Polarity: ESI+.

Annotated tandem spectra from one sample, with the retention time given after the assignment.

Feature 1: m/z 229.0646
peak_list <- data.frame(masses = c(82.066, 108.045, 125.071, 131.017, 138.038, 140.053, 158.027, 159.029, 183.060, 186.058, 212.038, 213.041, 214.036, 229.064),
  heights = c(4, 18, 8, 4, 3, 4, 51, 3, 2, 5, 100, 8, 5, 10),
  ann = c(NA, "C6H6NO+", "C6H9N2O+", NA, NA, NA, "C6H8NO2S+ loss of C3H5NO", NA, NA, "C8H12NO2S+ loss of HNCO", "C9H10NO3S+ loss of NH3", NA, NA, "C9H13N2O3S+ (precursor)"))
Feature 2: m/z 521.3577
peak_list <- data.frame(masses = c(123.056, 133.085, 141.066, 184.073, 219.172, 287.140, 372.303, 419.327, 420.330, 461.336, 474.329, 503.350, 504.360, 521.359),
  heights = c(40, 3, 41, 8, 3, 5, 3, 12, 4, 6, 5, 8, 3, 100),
  ann = c("C6H7N2O+", NA, "C6H9N2O2+", "C9H12O4+•", "C10H23N2O3+", NA, NA, "C25H43N2O3+", NA, "C27H45N2O4+ loss of C2H4O2", NA, "C29H47N2O5+ loss of H2O", NA, "C29H49N2O6+ (precursor)"))
Feature 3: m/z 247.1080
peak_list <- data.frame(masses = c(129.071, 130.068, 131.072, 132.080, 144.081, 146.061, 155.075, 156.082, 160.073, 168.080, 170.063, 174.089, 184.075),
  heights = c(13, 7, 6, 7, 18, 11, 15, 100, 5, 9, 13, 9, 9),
  ann = c("C10H9+", NA, NA, "C9H10N+", "C10H10N+", "C9H8NO+", NA, "C11H10N+ loss of C2H5NO3", NA, "C12H10N+ loss of CH5NO3", NA, NA, NA))
Feature 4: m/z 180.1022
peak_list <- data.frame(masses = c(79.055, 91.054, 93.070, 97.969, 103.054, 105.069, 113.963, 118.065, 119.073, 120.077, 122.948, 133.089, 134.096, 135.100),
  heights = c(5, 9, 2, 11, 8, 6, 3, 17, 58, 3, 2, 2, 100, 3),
  ann = c("C6H7+", "C7H7+ loss of C3H7NO2", NA, NA, "C8H7+ loss of C2H7NO2", "C8H9+ loss of C2H5NO2", NA, "C8H8N+ loss of C2H6O2", "C8H9N+•", NA, NA, NA, "C9H12N+ loss of CH2O2", NA))
Feature 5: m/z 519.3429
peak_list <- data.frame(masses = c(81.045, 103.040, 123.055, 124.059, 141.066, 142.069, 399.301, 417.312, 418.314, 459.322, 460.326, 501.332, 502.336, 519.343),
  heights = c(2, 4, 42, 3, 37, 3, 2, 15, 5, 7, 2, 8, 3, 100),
  ann = c("C4H5N2+", "C4H7O3+", "C6H7N2O+", NA, "C6H9N2O2+", NA, "C25H39N2O2+", "C25H41N2O3+", NA, "C27H43N2O4+ loss of C2H4O2", NA, "C29H45N2O5+ loss of H2O", NA, "C29H47N2O6+ (precursor)"))
Feature 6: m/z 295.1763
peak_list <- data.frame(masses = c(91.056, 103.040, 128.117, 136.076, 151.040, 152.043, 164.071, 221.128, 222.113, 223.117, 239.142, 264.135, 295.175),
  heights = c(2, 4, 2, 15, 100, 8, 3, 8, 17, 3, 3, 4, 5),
  ann = c(NA, NA, NA, "C8H10NO+", "C8H7O3+", NA, NA, "C12H17N2O2+ loss of C2H6N2O", "C12H16NO3+ loss of C2H7N3", NA, NA, NA, "C14H23N4O3+ (precursor)"))
Feature 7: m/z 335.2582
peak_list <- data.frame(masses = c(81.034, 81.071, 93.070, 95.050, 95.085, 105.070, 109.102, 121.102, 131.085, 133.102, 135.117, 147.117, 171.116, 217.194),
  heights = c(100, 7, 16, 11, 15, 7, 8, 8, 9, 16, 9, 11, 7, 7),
  ann = c("C5H5O+", "C6H9+", "C7H9+", "C6H7O+", "C7H11+", "C8H9+", "C8H13+", "C9H13+", "C10H11+", "C10H13+", "C10H15+", "C11H15+", "C13H15+", "C16H25+"))
Feature 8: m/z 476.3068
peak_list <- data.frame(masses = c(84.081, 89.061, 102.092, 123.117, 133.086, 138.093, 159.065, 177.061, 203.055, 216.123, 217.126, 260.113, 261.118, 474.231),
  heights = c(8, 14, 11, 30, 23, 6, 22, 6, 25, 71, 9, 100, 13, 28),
  ann = c(NA, "C4H9O2+", NA, "C9H15+", "C6H13O3+", NA, "C7H11O4+", NA, "C8H11O6+", "C10H18NO4+", NA, "C11H18NO6+", NA, NA))
Feature 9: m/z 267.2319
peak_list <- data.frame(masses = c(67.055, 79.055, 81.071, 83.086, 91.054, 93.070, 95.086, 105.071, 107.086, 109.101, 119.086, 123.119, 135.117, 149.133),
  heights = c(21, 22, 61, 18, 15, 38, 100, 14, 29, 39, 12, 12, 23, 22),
  ann = c("C5H7+", "C6H7+", "C6H9+", "C6H11+", "C7H7+", "C7H9+", "C7H11+", "C8H9+", "C8H11+", "C8H13+", "C9H11+", NA, "C10H15+", "C11H17+"))
Feature 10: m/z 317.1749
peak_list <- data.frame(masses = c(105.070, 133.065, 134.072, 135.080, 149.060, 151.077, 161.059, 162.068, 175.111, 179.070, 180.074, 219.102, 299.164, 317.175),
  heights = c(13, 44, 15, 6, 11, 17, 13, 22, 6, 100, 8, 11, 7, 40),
  ann = c("C8H9+", "C9H9O+", "C9H10O+•", "C9H11O+", "C9H9O2+", "C9H11O2+", "C10H9O2+", "C10H10O2+•", "C12H15O+", "C10H11O3+", NA, "C13H15O3+ loss of C6H10O", "C19H23O3+ loss of H2O", "C19H25O4+ (precursor)"))
Feature 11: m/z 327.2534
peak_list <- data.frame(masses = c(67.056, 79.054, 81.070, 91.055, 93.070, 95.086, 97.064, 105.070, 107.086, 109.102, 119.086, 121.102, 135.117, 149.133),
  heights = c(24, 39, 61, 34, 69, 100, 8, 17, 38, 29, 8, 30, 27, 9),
  ann = c("C5H7+", "C6H7+", "C6H9+", "C7H7+", "C7H9+", "C7H11+", "C6H9O+", "C8H9+", "C8H11+", "C8H13+", "C9H11+", "C9H13+", "C10H15+", "C11H17+"))
Feature 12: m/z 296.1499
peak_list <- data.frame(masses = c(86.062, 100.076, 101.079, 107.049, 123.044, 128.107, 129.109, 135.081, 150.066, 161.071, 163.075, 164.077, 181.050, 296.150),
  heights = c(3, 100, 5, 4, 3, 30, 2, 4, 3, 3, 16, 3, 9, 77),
  ann = c(NA, "C5H10NO+", NA, "C7H7O+", NA, "C7H14NO+", NA, "C9H11O+", NA, NA, "C10H11O2+", NA, "C9H9O4+", "C15H22NO5+ (precursor)"))
Feature 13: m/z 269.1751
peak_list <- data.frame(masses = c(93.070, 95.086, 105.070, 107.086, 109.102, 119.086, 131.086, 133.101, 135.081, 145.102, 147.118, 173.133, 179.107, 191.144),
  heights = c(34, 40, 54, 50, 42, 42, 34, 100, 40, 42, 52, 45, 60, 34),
  ann = c("C7H9+", "C7H11+", "C8H9+", "C8H11+", "C8H13+", "C9H11+", "C10H11+", "C10H13+", "C9H11O+", "C11H13+", "C11H15+", "C13H17+ loss of C2H8O4", "C11H15O2+ loss of C4H10O2", "C13H19O+ loss of C2H6O3"))

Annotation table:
1 (229.0646): C9H13N2O3S+; most likely C9H12N2O3S as [M+H]+. No structure assigned. Estimated probability 0.93. Eluted at 2.34 min.
2 (521.3577): C29H49N2O6+ fits the precursor and fragments; [M+H]+ of C29H48N2O6. Structure not assigned. Eluted at 4.70 min.
3 (247.1080): C13H15N2O3+; most likely C13H14N2O3 as [M+H]+. No structure assigned. Eluted at 1.95 min.
Structure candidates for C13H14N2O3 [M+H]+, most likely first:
  O=C(O)C1Cc2c([nH]c3ccccc23)C(CO)N1 38%
  3-(2-acetyl-1H-indol-3-yl)-2-aminopropanoic acid, CC(=O)c1[nH]c2ccccc2c1CC(N)C(=O)O 4%
  3-(3-acetylindol-3-yl)-2-aminopropanoic acid, CC(=O)C1(CC(N)C(=O)O)C=Nc2ccccc21 3%
  none of these 55%
4 (180.1022): C10H14NO2+; most likely C10H13NO2 as [M+H]+. No structure assigned. Estimated probability 0.98. Eluted at 0.64 min.
Structure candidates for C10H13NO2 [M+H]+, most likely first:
  N-Methylphenylalanine, CNC(Cc1ccccc1)C(=O)O 46%
  none of these 54%
5 (519.3429): Precursor ion composition C29H47N2O6+; no structure assigned. Eluted at 4.32 min.
6 (295.1763): Ion formula probably C14H23N4O3+. Another ion of the same compound would help confirm this. Estimated probability 0.83. Eluted at 2.31 min.
7 (335.2582): Composition C21H35O3+; not identified further. Eluted at 4.68 min.
8 (476.3068): Composition C20H46NO11+; not identified further. Eluted at 2.59 min.
9 (267.2319): Composition C17H31O2+; not identified further. Estimated probability 0.99. Eluted at 4.15 min.
10 (317.1749): C19H25O4+; most likely C19H24O4 as [M+H]+. No structure assigned. Eluted at 3.88 min.
11 (327.2534): C19H35O4+; most likely C19H34O4 as [M+H]+. No structure assigned. Eluted at 4.63 min.
Structure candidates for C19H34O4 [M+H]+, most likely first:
  Avocadyne Acetate, C#CCCCCCCCCCCCC(O)CC(O)COC(C)=O 30%
  1,2-dihydroxyheptadec-16-yn-4-yl acetate, C#CCCCCCCCCCCCC(CC(O)CO)OC(C)=O 5%
  none of these 65%
12 (296.1499): C15H22NO5+; most likely C15H21NO5 as [M+H]+. No structure assigned. Eluted at 2.11 min.
Structure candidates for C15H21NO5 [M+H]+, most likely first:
  O=C(O)COc1ccc(OCCCN2CCOCC2)cc1 (in silico) 20%
  none of these 80%
13 (269.1751): Level 3: related to the [M+H]+ ion of artemisinin, CC1CCC2C(C)C(=O)OC3OC4(C)CCC1C32OO4, with +H2 -O (-13.9793 Da). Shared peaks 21, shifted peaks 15. So [M+H]+ of C15H24O4. Most simply a carbonyl reduced to CH2, position undetermined. The scaffold is a hypothesis. Eluted at 2.47 min.
